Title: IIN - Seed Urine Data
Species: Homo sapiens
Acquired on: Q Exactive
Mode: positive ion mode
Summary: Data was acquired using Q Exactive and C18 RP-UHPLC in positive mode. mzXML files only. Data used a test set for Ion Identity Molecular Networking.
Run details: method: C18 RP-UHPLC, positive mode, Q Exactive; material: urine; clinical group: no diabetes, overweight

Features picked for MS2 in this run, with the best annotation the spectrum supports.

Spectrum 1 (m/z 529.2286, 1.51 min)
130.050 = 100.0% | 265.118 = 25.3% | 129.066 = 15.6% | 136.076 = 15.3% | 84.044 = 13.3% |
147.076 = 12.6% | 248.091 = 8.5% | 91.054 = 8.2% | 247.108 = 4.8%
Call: Composition C26H33N4O8+; not identified further. Class: Carboxylic acids and derivatives. Estimated probability 1.00.
Possible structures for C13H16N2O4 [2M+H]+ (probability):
0.30 Phenylacetylglutamine, NC(=O)CCC(NC(=O)Cc1ccccc1)C(=O)O
0.70 none of these
Fragment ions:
265.118 C13H17N2O4+
248.091 C13H14NO4+
247.108 C13H15N2O3+
147.076 C5H11N2O3+
136.076 C8H10NO+
130.050 C5H8NO3+
129.066 C5H9N2O2+
91.054 C7H7+
84.044 C4H6NO+

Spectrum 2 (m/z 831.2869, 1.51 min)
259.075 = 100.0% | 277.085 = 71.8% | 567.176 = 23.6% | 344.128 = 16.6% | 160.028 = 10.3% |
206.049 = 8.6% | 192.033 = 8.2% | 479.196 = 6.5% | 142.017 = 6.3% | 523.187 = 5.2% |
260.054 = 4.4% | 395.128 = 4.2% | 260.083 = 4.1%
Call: No annotation.

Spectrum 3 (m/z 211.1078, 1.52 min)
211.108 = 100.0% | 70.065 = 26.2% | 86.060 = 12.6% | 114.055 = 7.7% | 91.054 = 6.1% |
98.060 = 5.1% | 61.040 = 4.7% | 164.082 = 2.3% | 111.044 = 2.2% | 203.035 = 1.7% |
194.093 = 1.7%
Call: Composition C10H15N2O3+; not identified further. Estimated probability 1.00.
Possible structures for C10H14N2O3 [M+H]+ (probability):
0.28 Cyclic-Pro-hyp, O=C1C2CC(O)CN2C(=O)C2CCCN12
0.04 Pelopurin A, O=C1C2CCCN2C(=O)C2(O)CCCN12
0.04 O=C1C2C(O)CCN2C(=O)C2CCCN12 (in silico)
0.64 none of these
Fragment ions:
211.108 precursor
114.055 C5H8NO2+ (C5H7NO lost)
111.044 C6H7O2+ (C4H8N2O lost)
98.060 C5H8NO+ (C5H7NO2 lost)
91.054 C7H7+ (C3H8N2O3 lost)
86.060 C4H8NO+ (C6H7NO2 lost)
70.065 C4H8N+ (C6H7NO3 lost)

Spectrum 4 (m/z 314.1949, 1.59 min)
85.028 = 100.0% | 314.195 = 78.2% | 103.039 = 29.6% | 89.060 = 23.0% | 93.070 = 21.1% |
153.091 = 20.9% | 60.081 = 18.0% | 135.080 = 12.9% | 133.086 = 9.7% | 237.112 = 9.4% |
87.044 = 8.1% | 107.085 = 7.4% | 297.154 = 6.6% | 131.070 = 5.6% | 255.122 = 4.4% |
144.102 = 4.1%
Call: acylcarnitine; CAR 9:2;O; C16H27NO5; [M+H]+.
Fragment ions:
314.195 precursor
255.122 C13H19O5+ (C3H9N lost)
237.112 C13H17O4+ (C3H11NO lost)
153.091 C9H13O2+ (C7H15NO3 lost)
144.102 C7H14NO2+ (C9H14O3 lost)
135.080 C9H11O+ (C7H17NO4 lost)
133.086 C6H13O3+ (C10H15NO2 lost)
131.070 C6H11O3+ (C10H17NO2 lost)
107.085 C8H11+
103.039 C4H7O3+
93.070 C7H9+
89.060 C4H9O2+
87.044 C4H7O2+
85.028 C4H5O2+
60.081 C3H10N+

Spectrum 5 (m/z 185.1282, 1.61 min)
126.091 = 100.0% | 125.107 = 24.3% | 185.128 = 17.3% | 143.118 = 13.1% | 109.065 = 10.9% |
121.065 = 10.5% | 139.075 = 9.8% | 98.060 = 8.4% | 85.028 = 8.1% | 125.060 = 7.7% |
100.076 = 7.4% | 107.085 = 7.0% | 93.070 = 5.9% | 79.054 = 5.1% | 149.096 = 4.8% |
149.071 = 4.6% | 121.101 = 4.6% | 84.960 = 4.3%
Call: Best ion formula, uncertain: C9H17N2O2+. Estimated probability 0.81.
Fragment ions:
185.128 precursor
143.118 C7H15N2O+ (C2H2O lost)
139.075 C8H11O2+ (CH6N2 lost)
126.091 C7H12NO+ (C2H5NO lost)
125.107 C7H13N2+ (C2H4O2 lost)
125.060 C7H9O2+ (C2H8N2 lost)
121.065 C8H9O+ (CH8N2O lost)
109.065 C7H9O+ (C2H8N2O lost)
107.085 C8H11+ (CH6N2O2 lost)
100.076 C5H10NO+ (C4H7NO lost)
98.060 C5H8NO+ (C4H9NO lost)
93.070 C7H9+ (C2H8N2O2 lost)
85.028 C4H5O2+ (C5H12N2 lost)
79.054 C6H7+ (C3H10N2O2 lost)

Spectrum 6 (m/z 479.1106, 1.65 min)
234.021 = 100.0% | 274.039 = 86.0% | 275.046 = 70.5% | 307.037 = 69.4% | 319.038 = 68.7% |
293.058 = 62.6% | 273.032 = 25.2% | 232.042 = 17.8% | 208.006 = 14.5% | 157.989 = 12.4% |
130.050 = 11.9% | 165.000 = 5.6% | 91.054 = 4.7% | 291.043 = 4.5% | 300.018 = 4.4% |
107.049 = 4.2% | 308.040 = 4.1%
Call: No confident match or formula.

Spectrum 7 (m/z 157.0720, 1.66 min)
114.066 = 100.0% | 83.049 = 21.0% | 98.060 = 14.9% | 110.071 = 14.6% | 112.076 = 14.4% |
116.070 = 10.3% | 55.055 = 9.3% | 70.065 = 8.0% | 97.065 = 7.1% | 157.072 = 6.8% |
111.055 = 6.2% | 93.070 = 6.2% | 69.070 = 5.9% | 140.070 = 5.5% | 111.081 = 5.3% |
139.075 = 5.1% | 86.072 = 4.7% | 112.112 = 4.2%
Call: Composition C5H9N4O2+; not identified further. Estimated probability 1.00.
Fragment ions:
157.072 precursor
114.066 C4H8N3O+ (HNCO lost)
86.072 C3H8N3+ (C2HNO2 lost)
70.065 C4H8N+ (CHN3O2 lost)

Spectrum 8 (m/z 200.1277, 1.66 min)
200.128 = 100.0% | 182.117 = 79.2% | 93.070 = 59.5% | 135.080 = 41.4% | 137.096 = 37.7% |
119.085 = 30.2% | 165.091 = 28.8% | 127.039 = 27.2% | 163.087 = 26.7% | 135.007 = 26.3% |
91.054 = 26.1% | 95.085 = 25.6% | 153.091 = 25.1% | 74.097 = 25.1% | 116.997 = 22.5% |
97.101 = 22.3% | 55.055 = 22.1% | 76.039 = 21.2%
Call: Composition C10H18NO3+; not identified further. Estimated probability 0.99.
Fragment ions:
200.128 precursor
182.117 C10H16NO2+ (H2O lost)
165.091 C10H13O2+ (H2O + NH3 lost)
153.091 C9H13O2+ (CH5NO lost)
137.096 C9H13O+ (CH5NO2 lost)
135.080 C9H11O+ (CH7NO2 lost)
127.039 C6H7O3+ (C4H11N lost)
119.085 C9H11+ (CH7NO3 lost)
97.101 C7H13+ (C3H5NO3 lost)
95.085 C7H11+ (C3H7NO3 lost)
93.070 C7H9+ (C3H9NO3 lost)
91.054 C7H7+ (C3H11NO3 lost)
76.039 C2H6NO2+ (C8H12O lost)
74.097 C4H12N+ (C6H6O3 lost)
55.055 C4H7+ (C6H11NO3 lost)
